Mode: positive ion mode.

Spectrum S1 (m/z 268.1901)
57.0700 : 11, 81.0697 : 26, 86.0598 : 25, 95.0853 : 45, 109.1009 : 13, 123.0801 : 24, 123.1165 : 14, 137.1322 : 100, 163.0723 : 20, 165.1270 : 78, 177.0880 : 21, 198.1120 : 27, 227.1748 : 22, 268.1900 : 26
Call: Ion formula C15H26NO3+; adduct and structure open. It comes off at 228 s.
Assigned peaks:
- 268.1900 precursor
- 198.1120 C10H16NO3+
- 165.1270 C11H17O+
- 137.1322 C10H17+
- 123.1165 C9H15+
- 123.0801 C8H11O+
- 109.1009 C8H13+
- 95.0853 C7H11+
- 86.0598 C4H8NO+
- 81.0697 C6H9+
- 57.0700 C4H9+

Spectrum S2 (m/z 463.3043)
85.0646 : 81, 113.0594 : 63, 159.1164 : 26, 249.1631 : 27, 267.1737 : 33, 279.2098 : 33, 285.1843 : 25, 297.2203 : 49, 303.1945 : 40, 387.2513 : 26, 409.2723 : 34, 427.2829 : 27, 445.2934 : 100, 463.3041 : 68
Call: Ion formula C27H43O6+; adduct and structure open. It comes off at 228 s.
Assigned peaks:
- 463.3041 precursor
- 445.2934 C27H41O5+
- 427.2829 C27H39O4+
- 409.2723 C27H37O3+
- 387.2513 C24H35O4+
- 303.1945 C19H27O3+
- 297.2203 C21H29O+
- 285.1843 C19H25O2+
- 249.1631 C19H21+
- 159.1164 C12H15+
- 113.0594 C6H9O2+
- 85.0646 C5H9O+

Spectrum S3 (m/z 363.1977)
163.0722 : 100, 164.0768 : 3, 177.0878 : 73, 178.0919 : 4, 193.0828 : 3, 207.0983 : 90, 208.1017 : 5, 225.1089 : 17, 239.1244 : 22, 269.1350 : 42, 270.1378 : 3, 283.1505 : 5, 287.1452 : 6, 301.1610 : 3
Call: Likely formula C13H26N6O6 ([M+H]+, ion C13H27N6O6+). It comes off at 229 s.
Chance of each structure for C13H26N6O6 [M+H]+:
- COCN(CO)c1nc(N(CO)COC)nc(N(COC)COC)n1, p=0.46
- COCN(COC)c1nc(N(CO)CO)nc(N(COC)COC)n1, p=0.23
- not listed, p=0.31
Assigned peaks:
- 287.1452 C10H19N6O4+
- 283.1505 C11H19N6O3+
- 269.1350 C10H17N6O3+
- 177.0878 C7H9N6+
- 163.0722 C6H7N6+

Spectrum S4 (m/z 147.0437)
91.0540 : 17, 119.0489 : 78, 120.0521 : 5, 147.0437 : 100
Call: Ion formula C9H7O2+; adduct and structure open. It comes off at 230 s.
Assigned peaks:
- 147.0437 precursor
- 119.0489 C8H7O+
- 91.0540 C7H7+

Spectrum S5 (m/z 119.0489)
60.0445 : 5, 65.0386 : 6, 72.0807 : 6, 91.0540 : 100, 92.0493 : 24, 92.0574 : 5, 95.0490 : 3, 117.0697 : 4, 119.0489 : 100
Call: Ion formula C8H7O+; adduct and structure open. Possibly formed in the source. It comes off at 231 s.
Assigned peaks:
- 119.0489 precursor
- 91.0540 C7H7+
- 65.0386 C5H5+

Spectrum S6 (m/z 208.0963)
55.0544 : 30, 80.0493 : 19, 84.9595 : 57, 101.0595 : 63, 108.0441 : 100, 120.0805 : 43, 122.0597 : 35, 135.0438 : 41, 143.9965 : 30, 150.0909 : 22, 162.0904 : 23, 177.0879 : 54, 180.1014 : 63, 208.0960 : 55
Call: Ion formula C11H14NO3+; adduct and structure open. It comes off at 234 s.
Chance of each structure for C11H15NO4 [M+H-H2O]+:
- 5-[2-formyl-5-(hydroxymethyl)pyrrol-1-yl]pentanoic acid, O=Cc1ccc(CO)n1CCCCC(=O)O (in silico), p=0.13
- not listed, p=0.87
Assigned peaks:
- 208.0960 precursor
- 180.1014 C10H14NO2+
- 162.0904 C10H12NO+
- 150.0909 C9H12NO+
- 135.0438 C8H7O2+
- 122.0597 C7H8NO+
- 120.0805 C8H10N+
- 108.0441 C6H6NO+
- 101.0595 C5H9O2+
- 80.0493 C5H6N+
- 55.0544 C4H7+

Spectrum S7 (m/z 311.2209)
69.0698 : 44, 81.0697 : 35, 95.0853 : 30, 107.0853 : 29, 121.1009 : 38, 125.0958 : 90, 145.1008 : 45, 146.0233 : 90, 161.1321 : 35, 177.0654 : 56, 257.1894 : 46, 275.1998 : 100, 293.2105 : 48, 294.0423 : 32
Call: Ion formula C18H31O4+; adduct and structure open. It comes off at 235 s.
Assigned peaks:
- 293.2105 C18H29O3+
- 275.1998 C18H27O2+
- 257.1894 C18H25O+
- 161.1321 C12H17+
- 145.1008 C11H13+
- 125.0958 C8H13O+
- 121.1009 C9H13+
- 107.0853 C8H11+
- 95.0853 C7H11+
- 81.0697 C6H9+
- 69.0698 C5H9+

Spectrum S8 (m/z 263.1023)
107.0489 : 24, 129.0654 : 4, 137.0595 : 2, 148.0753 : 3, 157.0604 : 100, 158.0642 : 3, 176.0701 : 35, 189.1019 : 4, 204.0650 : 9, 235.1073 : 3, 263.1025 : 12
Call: Likely formula C13H14N2O4 ([M+H]+, ion C13H15N2O4+). It comes off at 237 s.
Chance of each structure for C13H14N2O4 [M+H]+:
- CN1C(=O)C(=O)N(C)C(Cc2ccc(O)cc2)C1=O (in silico), p=0.21
- not listed, p=0.79
Assigned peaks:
- 263.1025 precursor
- 204.0650 C11H10NO3+
- 176.0701 C10H10NO2+
- 157.0604 C6H9N2O3+
- 107.0489 C7H7O+

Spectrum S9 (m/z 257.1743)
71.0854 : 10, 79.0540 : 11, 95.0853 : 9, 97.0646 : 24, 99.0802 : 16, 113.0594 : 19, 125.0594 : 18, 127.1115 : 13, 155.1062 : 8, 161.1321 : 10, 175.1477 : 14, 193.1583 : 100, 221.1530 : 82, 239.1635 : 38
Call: Ion formula C14H25O4+; adduct and structure open. It comes off at 238 s.
Assigned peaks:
- 239.1635 C14H23O3+
- 221.1530 C14H21O2+
- 193.1583 C13H21O+
- 175.1477 C13H19+
- 161.1321 C12H17+
- 155.1062 C9H15O2+
- 127.1115 C8H15O+
- 125.0594 C7H9O2+
- 113.0594 C6H9O2+
- 99.0802 C6H11O+
- 97.0646 C6H9O+
- 95.0853 C7H11+
- 79.0540 C6H7+
- 71.0854 C5H11+

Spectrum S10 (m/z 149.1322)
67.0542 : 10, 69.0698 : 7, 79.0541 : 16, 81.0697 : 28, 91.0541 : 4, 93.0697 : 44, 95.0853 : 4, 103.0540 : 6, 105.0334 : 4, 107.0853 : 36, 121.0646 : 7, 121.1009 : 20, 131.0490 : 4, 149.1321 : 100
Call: Ion formula C11H17+; adduct and structure open. It comes off at 240 s.
Assigned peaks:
- 149.1321 precursor
- 121.1009 C9H13+
- 107.0853 C8H11+
- 95.0853 C7H11+
- 93.0697 C7H9+
- 91.0541 C7H7+
- 81.0697 C6H9+
- 79.0541 C6H7+
- 69.0698 C5H9+
- 67.0542 C5H7+

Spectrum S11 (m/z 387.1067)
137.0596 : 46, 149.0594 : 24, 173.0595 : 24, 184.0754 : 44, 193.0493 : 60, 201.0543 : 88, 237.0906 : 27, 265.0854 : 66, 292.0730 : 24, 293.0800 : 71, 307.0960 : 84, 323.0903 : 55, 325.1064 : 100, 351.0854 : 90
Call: Formula only (level 4): C20H18O8, [M+H]+. It comes off at 244 s.
Assigned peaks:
- 351.0854 C20H15O6+
- 325.1064 C19H17O5+
- 323.0903 C19H15O5+
- 307.0960 C19H15O4+
- 293.0800 C18H13O4+
- 292.0730 C18H12O4+•
- 265.0854 C17H13O3+
- 237.0906 C16H13O2+
- 201.0543 C12H9O3+
- 193.0493 C10H9O4+
- 173.0595 C11H9O2+
- 149.0594 C9H9O2+
- 137.0596 C8H9O2+

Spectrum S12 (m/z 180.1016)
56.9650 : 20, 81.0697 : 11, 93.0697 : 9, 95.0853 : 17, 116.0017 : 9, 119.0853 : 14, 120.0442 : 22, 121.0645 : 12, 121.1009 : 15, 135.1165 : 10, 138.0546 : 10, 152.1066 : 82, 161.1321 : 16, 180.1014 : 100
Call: Likely formula C10H13NO2 ([M+H]+, ion C10H14NO2+). It comes off at 244 s.
Chance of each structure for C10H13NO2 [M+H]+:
- fusaric acid, CCCCc1ccc(C(=O)O)nc1, p=0.48
- not listed, p=0.52
Assigned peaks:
- 180.1014 precursor
- 152.1066 C9H14NO+
- 138.0546 C7H8NO2+
- 121.1009 C9H13+
- 121.0645 C8H9O+
- 120.0442 C7H6NO+
- 119.0853 C9H11+
- 95.0853 C7H11+
- 93.0697 C7H9+
- 81.0697 C6H9+

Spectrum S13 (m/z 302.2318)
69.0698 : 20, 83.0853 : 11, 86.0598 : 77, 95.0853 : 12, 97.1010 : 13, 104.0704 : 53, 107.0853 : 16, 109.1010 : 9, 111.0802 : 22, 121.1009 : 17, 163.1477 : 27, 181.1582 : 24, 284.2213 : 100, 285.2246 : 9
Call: Likely formula C16H31NO4 ([M+H]+, ion C16H32NO4+). Class: Carboxylic acids and derivatives. It comes off at 245 s.
Assigned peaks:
- 284.2213 C16H30NO3+
- 181.1582 C12H21O+
- 163.1477 C12H19+
- 121.1009 C9H13+
- 111.0802 C7H11O+
- 109.1010 C8H13+
- 107.0853 C8H11+
- 104.0704 C4H10NO2+
- 97.1010 C7H13+
- 95.0853 C7H11+
- 86.0598 C4H8NO+
- 83.0853 C6H11+
- 69.0698 C5H9+

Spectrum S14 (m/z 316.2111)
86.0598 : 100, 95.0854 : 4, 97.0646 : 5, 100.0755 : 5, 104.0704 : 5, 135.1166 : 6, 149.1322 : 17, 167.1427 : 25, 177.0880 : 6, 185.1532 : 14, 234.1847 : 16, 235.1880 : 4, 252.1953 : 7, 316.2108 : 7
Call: Likely formula C16H29NO5 ([M+H]+, ion C16H30NO5+). It comes off at 245 s.
Chance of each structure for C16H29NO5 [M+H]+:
- O=C(O)CCCCCCCCCCC(=O)NCCCC(=O)O (in silico), p=0.11
- not listed, p=0.89
Assigned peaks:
- 316.2108 precursor
- 252.1953 C15H26NO2+
- 234.1847 C15H24NO+
- 185.1532 C11H21O2+
- 167.1427 C11H19O+
- 149.1322 C11H17+
- 135.1166 C10H15+
- 104.0704 C4H10NO2+
- 100.0755 C5H10NO+
- 97.0646 C6H9O+
- 95.0854 C7H11+
- 86.0598 C4H8NO+

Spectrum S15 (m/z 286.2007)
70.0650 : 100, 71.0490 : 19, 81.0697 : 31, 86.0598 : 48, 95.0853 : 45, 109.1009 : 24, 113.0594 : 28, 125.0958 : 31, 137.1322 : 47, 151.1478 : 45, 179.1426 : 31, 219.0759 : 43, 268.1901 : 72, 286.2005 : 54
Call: Ion formula C15H28NO4+; adduct and structure open. It comes off at 245 s.
Assigned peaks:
- 286.2005 precursor
- 268.1901 C15H26NO3+
- 179.1426 C12H19O+
- 151.1478 C11H19+
- 137.1322 C10H17+
- 125.0958 C8H13O+
- 113.0594 C6H9O2+
- 109.1009 C8H13+
- 95.0853 C7H11+
- 86.0598 C4H8NO+
- 81.0697 C6H9+
- 71.0490 C4H7O+
- 70.0650 C4H8N+

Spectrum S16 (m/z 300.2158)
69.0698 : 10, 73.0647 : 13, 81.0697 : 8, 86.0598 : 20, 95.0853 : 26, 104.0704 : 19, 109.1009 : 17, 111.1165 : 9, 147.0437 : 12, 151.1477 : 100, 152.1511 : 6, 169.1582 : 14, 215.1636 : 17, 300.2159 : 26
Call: Ion formula C16H30NO4+; adduct and structure open. It comes off at 247 s.
Assigned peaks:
- 300.2159 precursor
- 215.1636 C12H23O3+
- 169.1582 C11H21O+
- 151.1477 C11H19+
- 147.0437 C9H7O2+
- 111.1165 C8H15+
- 109.1009 C8H13+
- 104.0704 C4H10NO2+
- 95.0853 C7H11+
- 86.0598 C4H8NO+
- 81.0697 C6H9+
- 73.0647 C4H9O+
- 69.0698 C5H9+

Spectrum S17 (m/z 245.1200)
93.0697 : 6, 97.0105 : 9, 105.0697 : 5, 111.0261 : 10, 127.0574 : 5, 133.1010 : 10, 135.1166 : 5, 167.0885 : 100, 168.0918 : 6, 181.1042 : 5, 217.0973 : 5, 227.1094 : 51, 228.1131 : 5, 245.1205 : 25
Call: Ion formula C12H21O3S+; adduct and structure open. It comes off at 247 s.
Assigned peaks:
- 245.1205 precursor
- 227.1094 C12H19O2S+
- 181.1042 C11H17S+
- 167.0885 C10H15S+
- 135.1166 C10H15+
- 133.1010 C10H13+
- 127.0574 C7H11S+
- 111.0261 C6H7S+
- 105.0697 C8H9+
- 97.0105 C5H5S+
- 93.0697 C7H9+

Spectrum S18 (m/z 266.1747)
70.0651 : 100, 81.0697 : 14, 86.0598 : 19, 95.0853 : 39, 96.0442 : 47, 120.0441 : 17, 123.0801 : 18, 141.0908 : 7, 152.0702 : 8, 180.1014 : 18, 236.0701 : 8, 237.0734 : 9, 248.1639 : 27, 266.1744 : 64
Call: Ion formula C15H24NO3+; adduct and structure open. Class: Organooxygen compounds. It comes off at 248 s.
Assigned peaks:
- 266.1744 precursor
- 248.1639 C15H22NO2+
- 180.1014 C10H14NO2+
- 152.0702 C8H10NO2+
- 141.0908 C8H13O2+
- 123.0801 C8H11O+
- 120.0441 C7H6NO+
- 96.0442 C5H6NO+
- 95.0853 C7H11+
- 86.0598 C4H8NO+
- 81.0697 C6H9+
- 70.0651 C4H8N+

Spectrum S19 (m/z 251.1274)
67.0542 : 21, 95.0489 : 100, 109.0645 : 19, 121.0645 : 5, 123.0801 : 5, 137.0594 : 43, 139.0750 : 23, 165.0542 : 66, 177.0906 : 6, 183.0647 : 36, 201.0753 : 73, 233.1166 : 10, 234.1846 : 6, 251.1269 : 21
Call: Likely formula C14H18O4 ([M+H]+, ion C14H19O4+). It comes off at 249 s.
Assigned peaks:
- 251.1269 precursor
- 233.1166 C14H17O3+
- 183.0647 C9H11O4+
- 177.0906 C11H13O2+
- 165.0542 C9H9O3+
- 139.0750 C8H11O2+
- 137.0594 C8H9O2+
- 123.0801 C8H11O+
- 121.0645 C8H9O+
- 109.0645 C7H9O+
- 95.0489 C6H7O+
- 67.0542 C5H7+

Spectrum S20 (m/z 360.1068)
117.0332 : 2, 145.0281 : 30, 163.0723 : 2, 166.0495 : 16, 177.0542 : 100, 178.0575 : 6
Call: Likely formula C18H17NO7 ([M+H]+, ion C18H18NO7+). It comes off at 249 s.
Assigned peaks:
- 177.0542 C10H9O3+
- 166.0495 C8H8NO3+
- 145.0281 C9H5O2+

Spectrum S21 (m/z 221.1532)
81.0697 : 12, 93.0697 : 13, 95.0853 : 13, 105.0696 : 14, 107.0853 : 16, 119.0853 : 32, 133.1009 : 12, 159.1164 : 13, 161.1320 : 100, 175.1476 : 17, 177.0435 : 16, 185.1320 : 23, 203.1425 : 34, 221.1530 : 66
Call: Ion formula C14H21O2+; adduct and structure open. It comes off at 251 s.
Assigned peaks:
- 221.1530 precursor
- 203.1425 C14H19O+
- 185.1320 C14H17+
- 175.1476 C13H19+
- 161.1320 C12H17+
- 159.1164 C12H15+
- 133.1009 C10H13+
- 119.0853 C9H11+
- 107.0853 C8H11+
- 105.0696 C8H9+
- 95.0853 C7H11+
- 93.0697 C7H9+
- 81.0697 C6H9+

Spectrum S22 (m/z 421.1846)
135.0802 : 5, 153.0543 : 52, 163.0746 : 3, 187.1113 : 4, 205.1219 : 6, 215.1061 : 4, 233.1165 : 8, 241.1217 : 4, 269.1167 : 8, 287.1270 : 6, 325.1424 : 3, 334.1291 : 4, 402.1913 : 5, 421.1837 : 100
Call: Likely formula C22H28O8 ([M+H]+, ion C22H29O8+). It comes off at 252 s.
Chance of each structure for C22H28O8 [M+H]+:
- Emerone A, Cc1oc(=O)c2c(c1C)OC1(C)C(O)C(=O)C3(O)C(C)(C)C(=O)CC3(O)C(C)C1C2, p=0.07
- Aspertetranone C, Cc1oc(=O)c2c(c1C)OC1(C)C(C2)C(C)C2(O)CC(=O)C(C)(C)C(=O)C2(O)C1O, p=0.07
- not listed, p=0.86
Assigned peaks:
- 421.1837 precursor
- 325.1424 C20H21O4+
- 287.1270 C17H19O4+
- 269.1167 C17H17O3+
- 241.1217 C16H17O2+
- 233.1165 C14H17O3+
- 215.1061 C14H15O2+
- 205.1219 C13H17O2+
- 187.1113 C13H15O+
- 163.0746 C10H11O2+
- 153.0543 C8H9O3+
- 135.0802 C9H11O+

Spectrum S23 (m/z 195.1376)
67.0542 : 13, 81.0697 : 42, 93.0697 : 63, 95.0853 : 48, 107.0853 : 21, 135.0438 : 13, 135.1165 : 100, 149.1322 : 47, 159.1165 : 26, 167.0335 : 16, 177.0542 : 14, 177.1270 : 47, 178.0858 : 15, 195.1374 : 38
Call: Ion formula C12H19O2+; adduct and structure open. It comes off at 252 s.
Assigned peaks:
- 195.1374 precursor
- 177.1270 C12H17O+
- 159.1165 C12H15+
- 149.1322 C11H17+
- 135.1165 C10H15+
- 107.0853 C8H11+
- 95.0853 C7H11+
- 93.0697 C7H9+
- 81.0697 C6H9+
- 67.0542 C5H7+

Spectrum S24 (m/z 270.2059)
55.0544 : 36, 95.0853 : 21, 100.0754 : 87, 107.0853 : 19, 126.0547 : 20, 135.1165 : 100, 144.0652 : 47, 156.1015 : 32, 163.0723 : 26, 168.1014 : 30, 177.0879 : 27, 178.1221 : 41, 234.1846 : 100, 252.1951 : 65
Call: Ion formula C15H28NO3+; adduct and structure open. It comes off at 255 s.
Assigned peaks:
- 252.1951 C15H26NO2+
- 234.1846 C15H24NO+
- 168.1014 C9H14NO2+
- 156.1015 C8H14NO2+
- 144.0652 C6H10NO3+
- 135.1165 C10H15+
- 126.0547 C6H8NO2+
- 107.0853 C8H11+
- 100.0754 C5H10NO+
- 95.0853 C7H11+
- 55.0544 C4H7+

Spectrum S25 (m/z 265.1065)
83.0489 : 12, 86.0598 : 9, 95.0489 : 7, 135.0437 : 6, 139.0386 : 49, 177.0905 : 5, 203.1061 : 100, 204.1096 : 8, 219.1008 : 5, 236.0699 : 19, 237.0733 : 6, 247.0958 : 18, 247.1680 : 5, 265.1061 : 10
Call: Ion formula C14H17O5+; adduct and structure open. It comes off at 256 s.
Assigned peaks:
- 265.1061 precursor
- 247.0958 C14H15O4+
- 219.1008 C13H15O3+
- 203.1061 C13H15O2+
- 177.0905 C11H13O2+
- 139.0386 C7H7O3+
- 135.0437 C8H7O2+
- 95.0489 C6H7O+
- 83.0489 C5H7O+

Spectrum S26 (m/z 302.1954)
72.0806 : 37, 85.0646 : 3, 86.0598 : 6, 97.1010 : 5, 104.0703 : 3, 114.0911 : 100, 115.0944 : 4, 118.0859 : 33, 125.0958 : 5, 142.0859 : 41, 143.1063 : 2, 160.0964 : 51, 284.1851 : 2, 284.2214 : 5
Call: Likely formula C15H27NO5 ([M+H]+, ion C15H28NO5+). It comes off at 256 s.
Assigned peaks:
- 160.0964 C7H14NO3+
- 142.0859 C7H12NO2+
- 125.0958 C8H13O+
- 118.0859 C5H12NO2+
- 114.0911 C6H12NO+
- 97.1010 C7H13+
- 86.0598 C4H8NO+
- 72.0806 C4H10N+

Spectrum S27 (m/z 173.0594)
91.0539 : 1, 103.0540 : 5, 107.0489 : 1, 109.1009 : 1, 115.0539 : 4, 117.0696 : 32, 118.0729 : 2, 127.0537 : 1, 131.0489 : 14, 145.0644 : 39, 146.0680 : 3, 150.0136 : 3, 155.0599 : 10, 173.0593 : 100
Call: Ion formula C11H9O2+; adduct and structure open. It comes off at 258 s.
Assigned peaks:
- 173.0593 precursor
- 145.0644 C10H9O+
- 131.0489 C9H7O+
- 117.0696 C9H9+
- 115.0539 C9H7+
- 103.0540 C8H7+

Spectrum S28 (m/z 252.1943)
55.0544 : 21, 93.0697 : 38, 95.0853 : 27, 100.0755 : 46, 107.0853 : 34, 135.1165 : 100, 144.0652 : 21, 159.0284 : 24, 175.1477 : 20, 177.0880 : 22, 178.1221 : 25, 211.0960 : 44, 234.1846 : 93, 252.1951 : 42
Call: Ion formula C15H26NO2+; adduct and structure open. It comes off at 259 s.
Assigned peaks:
- 252.1951 precursor
- 234.1846 C15H24NO+
- 178.1221 C11H16NO+
- 175.1477 C13H19+
- 135.1165 C10H15+
- 107.0853 C8H11+
- 100.0755 C5H10NO+
- 95.0853 C7H11+
- 93.0697 C7H9+
- 55.0544 C4H7+

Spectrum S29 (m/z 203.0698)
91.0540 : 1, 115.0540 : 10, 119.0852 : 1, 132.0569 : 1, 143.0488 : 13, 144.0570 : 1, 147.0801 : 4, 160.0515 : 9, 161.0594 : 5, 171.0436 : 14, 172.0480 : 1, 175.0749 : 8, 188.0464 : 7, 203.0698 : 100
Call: Ion formula C12H11O3+; adduct and structure open. It comes off at 263 s.
Assigned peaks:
- 203.0698 precursor
- 188.0464 C11H8O3+•
- 175.0749 C11H11O2+
- 171.0436 C11H7O2+
- 161.0594 C10H9O2+
- 160.0515 C10H8O2+•
- 147.0801 C10H11O+
- 143.0488 C10H7O+
- 119.0852 C9H11+
- 115.0540 C9H7+
- 91.0540 C7H7+

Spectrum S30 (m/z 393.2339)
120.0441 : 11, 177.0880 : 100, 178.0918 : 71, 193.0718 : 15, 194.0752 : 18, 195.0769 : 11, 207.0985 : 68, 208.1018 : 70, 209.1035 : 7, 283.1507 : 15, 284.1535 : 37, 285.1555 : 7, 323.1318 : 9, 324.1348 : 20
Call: Unknown. It comes off at 264 s.

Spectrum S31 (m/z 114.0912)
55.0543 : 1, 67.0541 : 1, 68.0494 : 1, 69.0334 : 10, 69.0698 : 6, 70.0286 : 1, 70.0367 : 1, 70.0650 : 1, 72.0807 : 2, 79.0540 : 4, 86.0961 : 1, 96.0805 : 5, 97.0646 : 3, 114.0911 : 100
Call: Ion formula C6H12NO+; adduct and structure open. It comes off at 268 s.
Assigned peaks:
- 114.0911 precursor
- 97.0646 C6H9O+
- 96.0805 C6H10N+
- 86.0961 C5H12N+
- 79.0540 C6H7+
- 72.0807 C4H10N+
- 70.0650 C4H8N+
- 70.0286 C3H4NO+
- 69.0698 C5H9+
- 69.0334 C4H5O+
- 68.0494 C4H6N+
- 67.0541 C5H7+
- 55.0543 C4H7+

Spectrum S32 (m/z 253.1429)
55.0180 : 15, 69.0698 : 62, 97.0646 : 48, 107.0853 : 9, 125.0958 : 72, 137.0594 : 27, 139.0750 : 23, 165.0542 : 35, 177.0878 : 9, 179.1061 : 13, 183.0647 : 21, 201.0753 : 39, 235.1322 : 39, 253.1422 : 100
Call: Likely formula C14H20O4 ([M+H]+, ion C14H21O4+). It comes off at 268 s.
Chance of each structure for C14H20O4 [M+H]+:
- 4-hydroxy-3,5-dimethyl-5-[(E)-3-oxooct-6-enyl]furan-2-one, CC=CCCC(=O)CCC1(C)OC(=O)C(C)=C1O, p=0.10
- not listed, p=0.90
Assigned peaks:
- 253.1422 precursor
- 235.1322 C14H19O3+
- 183.0647 C9H11O4+
- 179.1061 C11H15O2+
- 165.0542 C9H9O3+
- 139.0750 C8H11O2+
- 137.0594 C8H9O2+
- 125.0958 C8H13O+
- 107.0853 C8H11+
- 97.0646 C6H9O+
- 69.0698 C5H9+
- 55.0180 C3H3O+

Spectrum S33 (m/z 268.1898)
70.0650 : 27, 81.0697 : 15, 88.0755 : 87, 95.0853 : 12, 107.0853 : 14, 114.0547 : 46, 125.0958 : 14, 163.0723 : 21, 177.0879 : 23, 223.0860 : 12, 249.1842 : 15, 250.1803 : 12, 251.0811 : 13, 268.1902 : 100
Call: Likely formula C15H25NO3 ([M+H]+, ion C15H26NO3+). Class: Pyrrolidines. It comes off at 269 s.
Assigned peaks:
- 268.1902 precursor
- 250.1803 C15H24NO2+
- 125.0958 C8H13O+
- 114.0547 C5H8NO2+
- 107.0853 C8H11+
- 95.0853 C7H11+
- 88.0755 C4H10NO+
- 81.0697 C6H9+
- 70.0650 C4H8N+

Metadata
Study organism: Alternaria
Mass spectrometer: Q Exactive
Sample: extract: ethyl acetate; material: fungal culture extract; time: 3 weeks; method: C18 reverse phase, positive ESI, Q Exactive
Title: Chemical and Genetic Fungal Diversity
Accession: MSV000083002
